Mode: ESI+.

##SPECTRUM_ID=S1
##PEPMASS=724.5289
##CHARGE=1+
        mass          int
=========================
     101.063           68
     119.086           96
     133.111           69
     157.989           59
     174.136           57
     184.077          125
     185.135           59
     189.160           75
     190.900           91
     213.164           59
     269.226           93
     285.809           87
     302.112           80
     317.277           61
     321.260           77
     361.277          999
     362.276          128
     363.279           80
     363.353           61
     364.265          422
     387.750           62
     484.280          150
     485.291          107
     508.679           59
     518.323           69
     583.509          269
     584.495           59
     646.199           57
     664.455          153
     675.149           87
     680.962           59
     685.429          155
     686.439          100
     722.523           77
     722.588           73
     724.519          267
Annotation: The ion is C41H75NO7P+. Likely class: Glycerophospholipids. It comes off at 351 s.
Fragment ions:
  119.086 C9H11+
  184.077 C12H10NO+
  185.135 C14H17+
  213.164 C16H21+
  269.226 C20H29+
  484.280 C25H43NO6P+
  518.323 C26H49NO7P+
  583.509 C39H67O3+ (C2H8NO4P lost)
  724.519 C41H75NO7P+ (precursor)

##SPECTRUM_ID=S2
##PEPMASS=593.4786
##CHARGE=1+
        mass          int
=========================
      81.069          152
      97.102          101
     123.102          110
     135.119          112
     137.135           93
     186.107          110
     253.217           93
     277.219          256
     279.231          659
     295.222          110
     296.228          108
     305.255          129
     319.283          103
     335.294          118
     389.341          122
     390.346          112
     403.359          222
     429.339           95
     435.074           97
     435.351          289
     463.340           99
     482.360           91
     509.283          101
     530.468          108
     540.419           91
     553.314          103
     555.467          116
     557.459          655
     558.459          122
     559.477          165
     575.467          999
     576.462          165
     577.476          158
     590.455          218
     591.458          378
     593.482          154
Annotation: Tentative composition C36H65O6+. It comes off at 334 s.
Fragment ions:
  81.069 C6H9+
  97.102 C7H13+
  135.119 C10H15+
  253.217 C16H29O2+
  277.219 C18H29O2+
  279.231 C18H31O2+
  319.283 C18H39O4+
  335.294 C22H39O2+
  389.341 C26H45O2+
  403.359 C27H47O2+ (C9H18O4 lost)
  435.351 C27H47O4+ (C9H18O2 lost)
  463.340 C28H47O5+ (C8H18O lost)
  555.467 C33H63O6+ (C3H2 lost)
  557.459 C36H61O4+ (2 H2O lost)
  575.467 C36H63O5+ (H2O lost)
  593.482 C36H65O6+ (precursor)

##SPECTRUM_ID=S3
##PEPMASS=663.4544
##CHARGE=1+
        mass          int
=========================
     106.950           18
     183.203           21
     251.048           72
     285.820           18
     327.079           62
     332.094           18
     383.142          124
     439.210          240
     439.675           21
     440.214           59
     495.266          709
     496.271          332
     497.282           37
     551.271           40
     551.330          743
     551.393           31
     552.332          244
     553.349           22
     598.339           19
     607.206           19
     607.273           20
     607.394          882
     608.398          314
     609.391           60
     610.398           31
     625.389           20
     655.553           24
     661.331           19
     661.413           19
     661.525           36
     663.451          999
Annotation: [M+H]+ of Tris(2,4-di-tert-butylphenyl)phosphate (C42H63O4P); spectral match. CC(C)(C)c1ccc(OP(=O)(Oc2ccc(C(C)(C)C)cc2C(C)(C)C)Oc2ccc(C(C)(C)C)cc2C(C)(C)C)c(C(C)(C)C)c1. Class: Organic phosphoric acids and derivatives. It comes off at 377 s.
Fragment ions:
  383.142 C22H24O4P+
  495.266 C30H40O4P+ (C12H24 lost)
  551.330 C34H48O4P+ (C8H16 lost)
  607.394 C38H56O4P+ (C4H8 lost)
  663.451 C42H64O4P+ (precursor)

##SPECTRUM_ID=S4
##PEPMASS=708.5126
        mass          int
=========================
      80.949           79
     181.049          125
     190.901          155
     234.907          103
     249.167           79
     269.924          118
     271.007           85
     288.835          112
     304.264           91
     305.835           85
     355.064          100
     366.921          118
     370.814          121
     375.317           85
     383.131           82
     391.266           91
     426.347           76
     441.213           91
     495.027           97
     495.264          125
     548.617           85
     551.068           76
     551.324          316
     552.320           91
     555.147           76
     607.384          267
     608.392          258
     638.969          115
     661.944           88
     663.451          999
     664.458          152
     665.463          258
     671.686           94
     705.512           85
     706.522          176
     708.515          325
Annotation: Not annotated. It comes off at 373 s.

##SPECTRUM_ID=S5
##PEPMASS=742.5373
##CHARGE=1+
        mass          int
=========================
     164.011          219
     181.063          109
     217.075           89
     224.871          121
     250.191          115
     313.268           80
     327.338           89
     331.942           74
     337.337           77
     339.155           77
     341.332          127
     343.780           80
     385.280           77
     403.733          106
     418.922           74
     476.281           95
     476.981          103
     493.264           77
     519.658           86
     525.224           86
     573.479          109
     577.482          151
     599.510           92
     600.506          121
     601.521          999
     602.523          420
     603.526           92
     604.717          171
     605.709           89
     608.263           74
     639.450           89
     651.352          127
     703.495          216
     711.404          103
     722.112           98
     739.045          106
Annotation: PE 36:3, C41H76NO8P, [M+H]+; phosphatidylethanolamine by its class-specific fragments. It comes off at 360 s.
Fragment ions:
  476.281 C23H43NO7P+
  577.482 C36H65O5+ (C5H12NO3P lost)
  601.521 C39H69O4+ (C2H8NO4P lost)
  639.450 C40H64O4P+ (CH13NO4 lost)

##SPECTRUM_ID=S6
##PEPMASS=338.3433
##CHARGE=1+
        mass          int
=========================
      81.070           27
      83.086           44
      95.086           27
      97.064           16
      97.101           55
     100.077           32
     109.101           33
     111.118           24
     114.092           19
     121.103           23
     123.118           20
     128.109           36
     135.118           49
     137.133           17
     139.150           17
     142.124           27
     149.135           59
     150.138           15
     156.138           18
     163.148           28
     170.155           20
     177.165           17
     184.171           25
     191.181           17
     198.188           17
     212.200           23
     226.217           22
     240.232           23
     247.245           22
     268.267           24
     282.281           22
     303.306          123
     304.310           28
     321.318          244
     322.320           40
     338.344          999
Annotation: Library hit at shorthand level: FA 22:1 amide | C22H43NO | [M+H]+. Double-bond position and branching are not determined. Compound class: fatty acid amide. It comes off at 358 s.
Fragment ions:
  81.070 C6H9+
  83.086 C6H11+
  95.086 C7H11+
  97.064 C6H9O+
  97.101 C7H13+
  100.077 C5H10NO+
  109.101 C8H13+
  111.118 C8H15+
  114.092 C6H12NO+
  121.103 C9H13+
  123.118 C9H15+
  135.118 C10H15+
  137.133 C10H17+
  139.150 C10H19+ (C12H25NO lost)
  142.124 C8H16NO+ (C14H28 lost)
  156.138 C9H18NO+ (C13H26 lost)
  163.148 C12H19+ (C10H25NO lost)
  170.155 C10H20NO+ (C12H24 lost)
  177.165 C13H21+ (C9H23NO lost)
  184.171 C11H22NO+ (C11H22 lost)
  212.200 C13H26NO+ (C9H18 lost)
  226.217 C14H28NO+ (C8H16 lost)
  240.232 C15H30NO+ (C7H14 lost)
  282.281 C18H36NO+ (C4H8 lost)
  303.306 C22H39+ (H2O + NH3 lost)
  321.318 C22H41O+ (NH3 lost)
  338.344 C22H44NO+ (precursor)

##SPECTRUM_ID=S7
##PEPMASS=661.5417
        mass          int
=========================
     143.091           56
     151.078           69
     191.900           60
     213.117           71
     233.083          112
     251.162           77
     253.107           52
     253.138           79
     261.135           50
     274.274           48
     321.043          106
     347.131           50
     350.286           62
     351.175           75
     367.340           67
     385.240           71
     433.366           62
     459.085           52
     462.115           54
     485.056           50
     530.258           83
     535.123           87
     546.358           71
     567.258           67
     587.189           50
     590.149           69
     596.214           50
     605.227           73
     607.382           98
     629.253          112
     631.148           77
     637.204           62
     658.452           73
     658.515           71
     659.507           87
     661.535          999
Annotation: Unknown. It comes off at 349 s.

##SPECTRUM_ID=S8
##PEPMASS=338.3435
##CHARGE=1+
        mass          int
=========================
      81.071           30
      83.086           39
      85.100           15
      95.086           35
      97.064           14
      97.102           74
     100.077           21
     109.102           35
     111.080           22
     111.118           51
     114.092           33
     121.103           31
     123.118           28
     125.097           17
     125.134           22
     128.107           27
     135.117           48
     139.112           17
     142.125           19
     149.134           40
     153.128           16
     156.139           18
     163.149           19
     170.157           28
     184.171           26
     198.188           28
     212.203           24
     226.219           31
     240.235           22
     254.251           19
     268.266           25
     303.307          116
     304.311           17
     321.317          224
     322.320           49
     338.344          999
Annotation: Lipid FA 22:1 amide (C22H43NO, [M+H]+), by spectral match. It comes off at 357 s.
Fragment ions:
  81.071 C6H9+
  83.086 C6H11+
  85.100 C6H13+
  95.086 C7H11+
  97.064 C6H9O+
  97.102 C7H13+
  100.077 C5H10NO+
  109.102 C8H13+
  111.080 C7H11O+
  111.118 C8H15+
  114.092 C6H12NO+
  121.103 C9H13+
  123.118 C9H15+
  125.097 C8H13O+
  125.134 C9H17+
  128.107 C7H14NO+
  135.117 C10H15+
  139.112 C9H15O+ (C13H29N lost)
  149.134 C11H17+ (C11H27NO lost)
  153.128 C10H17O+ (C12H27N lost)
  156.139 C9H18NO+ (C13H26 lost)
  163.149 C12H19+ (C10H25NO lost)
  184.171 C11H22NO+ (C11H22 lost)
  212.203 C13H26NO+ (C9H18 lost)
  240.235 C15H30NO+ (C7H14 lost)
  268.266 C17H34NO+ (C5H10 lost)
  303.307 C22H39+ (H2O + NH3 lost)
  321.317 C22H41O+ (NH3 lost)
  338.344 C22H44NO+ (precursor)

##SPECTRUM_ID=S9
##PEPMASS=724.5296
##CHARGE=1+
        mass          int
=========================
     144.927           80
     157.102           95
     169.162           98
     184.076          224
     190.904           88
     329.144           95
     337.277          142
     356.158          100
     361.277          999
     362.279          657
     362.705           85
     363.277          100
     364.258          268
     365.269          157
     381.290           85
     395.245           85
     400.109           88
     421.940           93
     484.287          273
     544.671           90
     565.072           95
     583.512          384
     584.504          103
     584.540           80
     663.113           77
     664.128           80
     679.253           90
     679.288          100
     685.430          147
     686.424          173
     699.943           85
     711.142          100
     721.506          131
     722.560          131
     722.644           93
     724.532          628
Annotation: The ion is C41H75NO7P+. Likely class: Glycerophospholipids. It comes off at 350 s.
Fragment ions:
  157.102 C12H13+
  362.279 C19H41NO3P+
  364.258 C18H39NO4P+
  365.269 C22H37O4+
  484.287 C25H43NO6P+
  583.512 C39H67O3+ (C2H8NO4P lost)
  584.504 C38H66NO3+ (C3H9O4P lost)
  584.540 C39H70NO2+ (C2H5O5P lost)
  724.532 C41H75NO7P+ (precursor)

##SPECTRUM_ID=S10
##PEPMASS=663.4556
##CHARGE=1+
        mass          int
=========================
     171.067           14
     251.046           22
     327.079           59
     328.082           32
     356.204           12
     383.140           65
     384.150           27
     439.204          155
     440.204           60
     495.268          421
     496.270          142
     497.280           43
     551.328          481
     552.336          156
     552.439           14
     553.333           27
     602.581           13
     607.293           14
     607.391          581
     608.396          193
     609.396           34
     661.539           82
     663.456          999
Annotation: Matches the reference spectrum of Tris(2,4-di-tert-butylphenyl)phosphate. Formula C42H63O4P, ion [M+H]+, structure CC(C)(C)c1ccc(OP(=O)(Oc2ccc(C(C)(C)C)cc2C(C)(C)C)Oc2ccc(C(C)(C)C)cc2C(C)(C)C)c(C(C)(C)C)c1. Compound class: Organic acids and derivatives > Organic phosphoric acids and derivatives. It comes off at 378 s.
Fragment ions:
  383.140 C22H24O4P+
  439.204 C26H32O4P+
  495.268 C30H40O4P+ (C12H24 lost)
  551.328 C34H48O4P+ (C8H16 lost)
  607.391 C38H56O4P+ (C4H8 lost)
  663.456 C42H64O4P+ (precursor)

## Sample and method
Organism or sample type: Homo sapiens
Acquired on: maXis
Preparation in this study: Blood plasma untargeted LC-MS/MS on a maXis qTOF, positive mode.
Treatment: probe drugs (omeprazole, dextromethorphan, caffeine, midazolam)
Method: LC-MS/MS positive mode maXis
Material: blood plasma
Time: 360 min after dosing
Clinical group: before antibiotics
Title: INN - Drug Metabolism Blood
Accession: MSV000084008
